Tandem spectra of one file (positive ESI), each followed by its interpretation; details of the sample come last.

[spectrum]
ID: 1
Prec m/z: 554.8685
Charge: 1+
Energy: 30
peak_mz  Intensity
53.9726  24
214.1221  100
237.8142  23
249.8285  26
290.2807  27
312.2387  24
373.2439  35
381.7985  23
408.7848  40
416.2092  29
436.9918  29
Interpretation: No annotation. RT = 140 s

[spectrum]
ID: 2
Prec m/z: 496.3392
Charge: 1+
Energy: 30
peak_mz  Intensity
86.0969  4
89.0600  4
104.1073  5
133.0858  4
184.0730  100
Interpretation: Fragments are those of a lysophosphatidylcholine. Mass fits LPC 16:0, C24H50NO7P, as [M+H]+. RT = 142 s.
Peak assignments: 184.0730: C5H15NO4P+; 104.1073: C5H14NO+

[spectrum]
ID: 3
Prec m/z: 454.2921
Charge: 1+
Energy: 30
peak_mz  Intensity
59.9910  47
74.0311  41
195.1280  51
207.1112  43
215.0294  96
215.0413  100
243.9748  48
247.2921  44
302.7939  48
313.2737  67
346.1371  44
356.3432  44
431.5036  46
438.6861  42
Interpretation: Fragments are those of a lysophosphatidylethanolamine. Mass fits LPE 16:0, C21H44NO7P, as [M+H]+. RT = 144 s.
Peak assignments: 313.2737: C19H37O3+

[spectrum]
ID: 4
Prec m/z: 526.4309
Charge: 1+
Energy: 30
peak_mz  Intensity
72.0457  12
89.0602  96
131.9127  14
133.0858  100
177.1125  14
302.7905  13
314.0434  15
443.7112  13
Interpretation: C27H60NO8+; most likely C27H56O8 as [M+NH4]+. No structure assigned. Likely class: Organooxygen compounds. Estimated probability 0.93. RT = 146 s.
Structure candidates for C27H56O8 [M+NH4]+, most likely first: CCCCCCCCCCCCCOCCOCCOCCOCCOCCOCCOCCO 0.19; CCCCCCCCCCCC(C)OCCOCCOCCOCCOCCOCCOCCO (in silico) 0.10; something else 0.71

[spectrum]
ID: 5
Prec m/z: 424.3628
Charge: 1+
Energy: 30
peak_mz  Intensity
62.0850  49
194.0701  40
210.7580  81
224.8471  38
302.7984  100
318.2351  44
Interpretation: Unknown. RT = 148 s

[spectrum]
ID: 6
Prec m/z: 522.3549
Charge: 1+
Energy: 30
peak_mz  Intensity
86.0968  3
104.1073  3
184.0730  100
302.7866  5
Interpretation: Lipid: LPC 18:1 (C26H52NO7P, [M+H]+). RT = 152 s.
Peak assignments: 184.0730: C5H15NO4P+

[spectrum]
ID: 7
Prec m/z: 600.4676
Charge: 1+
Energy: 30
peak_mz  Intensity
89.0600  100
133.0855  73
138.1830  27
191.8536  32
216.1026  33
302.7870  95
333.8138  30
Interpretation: The ion is C30H66NO10+. Estimated probability 0.98. RT = 158 s.
Peak assignments: 216.1026: C13H14NO2+; 133.0855: C6H13O3+; 89.0600: C4H9O2+

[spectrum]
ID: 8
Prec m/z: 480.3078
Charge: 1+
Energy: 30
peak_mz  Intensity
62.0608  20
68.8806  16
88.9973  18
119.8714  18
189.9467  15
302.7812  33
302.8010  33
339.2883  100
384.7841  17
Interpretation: Lipid: LPE 18:1 (C23H46NO7P, [M+H]+). RT = 162 s.
Peak assignments: 62.0608: C2H8NO+

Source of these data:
Acquired on: Thermo Q Exactive HF-X Orbitrap
Study design: Hep3B liver cells expressing wild type or I148M mutant PNPLA3 were grown with or without oleic acid to study effects on the cellular lipidome. The design crosses genotype with oleic acid supplementation, with three biological replicates and technical injections each.
Sample metadata: method: data-dependent MS2, positive mode; run type: pooled QC; material: Hep3B Cells; chromatography: Reversed phase; Thermo Accucore C30 (150 x 2.1mm,2.6um)
Dataset: Hep3B PNPLA3 wild type and PNPLA3(I148M) lipidomics
